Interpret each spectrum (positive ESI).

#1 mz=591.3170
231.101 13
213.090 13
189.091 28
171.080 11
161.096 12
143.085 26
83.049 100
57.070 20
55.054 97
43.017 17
Composition C32H47O10+; not identified further. Elutes at 4.2 min.
Peaks:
  43.017 = C2H3O+
  55.054 = C4H7+
  57.070 = C4H9+
  83.049 = C5H7O+
  143.085 = C11H11+
  161.096 = C11H13O+
  171.080 = C12H11O+
  189.091 = C12H13O2+
  213.090 = C14H13O2+
  231.101 = C14H15O3+

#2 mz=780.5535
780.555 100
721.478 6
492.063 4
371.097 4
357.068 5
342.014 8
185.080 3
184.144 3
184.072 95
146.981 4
Likely formula C44H78NO8P ([M+H]+, ion C44H79NO8P+). Class: Glycerophospholipids. Elutes at 6.2 min.
Peaks:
  184.072 = C5H15NO4P+
  721.478 = C41H70O8P+ loss of C3H9N
  780.555 = C44H79NO8P+ (precursor)

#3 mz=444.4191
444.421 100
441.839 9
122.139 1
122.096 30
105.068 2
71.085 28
Composition C30H54NO+; not identified further. Elutes at 7.5 min.
Structure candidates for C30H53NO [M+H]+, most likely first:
  N-(2-phenylethyl)docosanamide, CCCCCCCCCCCCCCCCCCCCCC(=O)NCCc1ccccc1 (in silico) 9%
  N-(3,4-dimethylphenyl)docosanamide, CCCCCCCCCCCCCCCCCCCCCC(=O)Nc1ccc(C)c(C)c1 5%
  N-(2,6-dimethylphenyl)docosanamide, CCCCCCCCCCCCCCCCCCCCCC(=O)Nc1c(C)cccc1C 4%
  none of these 82%
Peaks:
  71.085 = C5H11+
  122.096 = C8H12N+
  444.421 = C30H54NO+ (precursor)

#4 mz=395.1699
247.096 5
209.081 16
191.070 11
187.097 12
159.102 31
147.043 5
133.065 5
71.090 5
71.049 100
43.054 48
Ion formula probably C20H27O8+. Elutes at 3.1 min.
Structure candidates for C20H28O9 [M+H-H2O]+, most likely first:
  CCCC(=O)OC(C)C(C)(O)C(=O)OC(C)C(O)c1cc(OC)c2c(c1)OCO2 18%
  none of these 82%
Peaks:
  43.054 = C3H7+
  71.049 = C4H7O+
  133.065 = C9H9O+
  147.043 = C9H7O2+
  159.102 = C8H15O3+
  187.097 = C9H15O4+
  191.070 = C11H11O3+
  209.081 = C11H13O4+ loss of C9H14O4
  247.096 = C14H15O4+ loss of C6H12O4

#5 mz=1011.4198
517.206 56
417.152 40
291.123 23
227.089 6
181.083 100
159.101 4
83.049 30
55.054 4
Composition C50H68NaO20+; not identified further. Elutes at 3.1 min.
Peaks:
  83.049 = C5H7O+
  181.083 = C8H14NaO3+
  227.089 = C9H16NaO5+
  291.123 = C16H19O5+

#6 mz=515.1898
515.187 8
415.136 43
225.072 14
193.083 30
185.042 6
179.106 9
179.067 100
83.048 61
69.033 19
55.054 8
Likely formula C25H32O10 ([M+Na]+, ion C25H32NaO10+). Elutes at 3.0 min.
Peaks:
  55.054 = C4H7+
  69.033 = C4H5O+
  83.048 = C5H7O+
  179.067 = C8H12NaO3+
  179.106 = C11H15O2+
  185.042 = C6H10NaO5+
  193.083 = C9H14NaO3+
  225.072 = C9H14NaO5+
  515.187 = C25H32NaO10+ (precursor)

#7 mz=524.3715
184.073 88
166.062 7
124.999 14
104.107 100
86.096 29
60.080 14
Lipid: LPC 18:0 (C26H54NO7P, [M+H]+). Elutes at 3.0 min.
Peaks:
  60.080 = C3H10N+
  86.096 = C5H12N+
  104.107 = C5H14NO+
  124.999 = C2H6O4P+
  166.062 = C5H13NO3P+
  184.073 = C5H15NO4P+

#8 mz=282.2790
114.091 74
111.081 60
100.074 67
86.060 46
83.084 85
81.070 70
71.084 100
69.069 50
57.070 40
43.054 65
Composition C18H36NO+; not identified further. Elutes at 4.6 min.
Peaks:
  43.054 = C3H7+
  57.070 = C4H9+
  69.069 = C5H9+
  71.084 = C5H11+
  81.070 = C6H9+
  86.060 = C4H8NO+ loss of C14H28
  114.091 = C6H12NO+ loss of C12H24

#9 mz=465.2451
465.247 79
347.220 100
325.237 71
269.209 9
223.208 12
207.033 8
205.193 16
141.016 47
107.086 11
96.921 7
Likely formula C23H38O8 ([M+Na]+, ion C23H38NaO8+). Elutes at 4.6 min.
Structure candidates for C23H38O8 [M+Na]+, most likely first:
  O=C(O)CCC(=O)OCC1COC(=O)CCCCCCCCCCCCCCC(=O)O1 (in silico) 16%
  none of these 84%
Peaks:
  107.086 = C8H11+
  141.016 = C4H6NaO4+
  269.209 = C14H30NaO3+ loss of C9H8O5
  325.237 = C19H33O4+ loss of C4H5NaO4
  465.247 = C23H38NaO8+ (precursor)

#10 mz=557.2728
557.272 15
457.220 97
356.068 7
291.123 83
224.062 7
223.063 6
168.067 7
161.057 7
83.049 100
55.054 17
Likely formula C29H42O9 ([M+Na]+, ion C29H42NaO9+). Elutes at 5.2 min.
Peaks:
  55.054 = C4H7+
  83.049 = C5H7O+
  161.057 = C8H10NaO2+
  291.123 = C16H19O5+
  557.272 = C29H42NaO9+ (precursor)

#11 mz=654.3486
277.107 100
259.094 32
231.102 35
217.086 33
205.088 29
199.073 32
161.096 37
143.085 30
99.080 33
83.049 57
Composition C33H52NO12+; not identified further. Class: Carboxylic acids and derivatives. Elutes at 3.8 min.
Peaks:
  83.049 = C5H7O+
  99.080 = C6H11O+
  143.085 = C11H11+
  161.096 = C11H13O+
  205.088 = C15H11N+•
  217.086 = C13H13O3+
  231.102 = C14H15O3+
  259.094 = C15H15O4+
  277.107 = C15H17O5+

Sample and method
Sample origin: Thapsia garganica
Preparation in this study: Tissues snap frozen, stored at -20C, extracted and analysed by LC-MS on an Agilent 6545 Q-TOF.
Title: Thapsia Chemical Defense
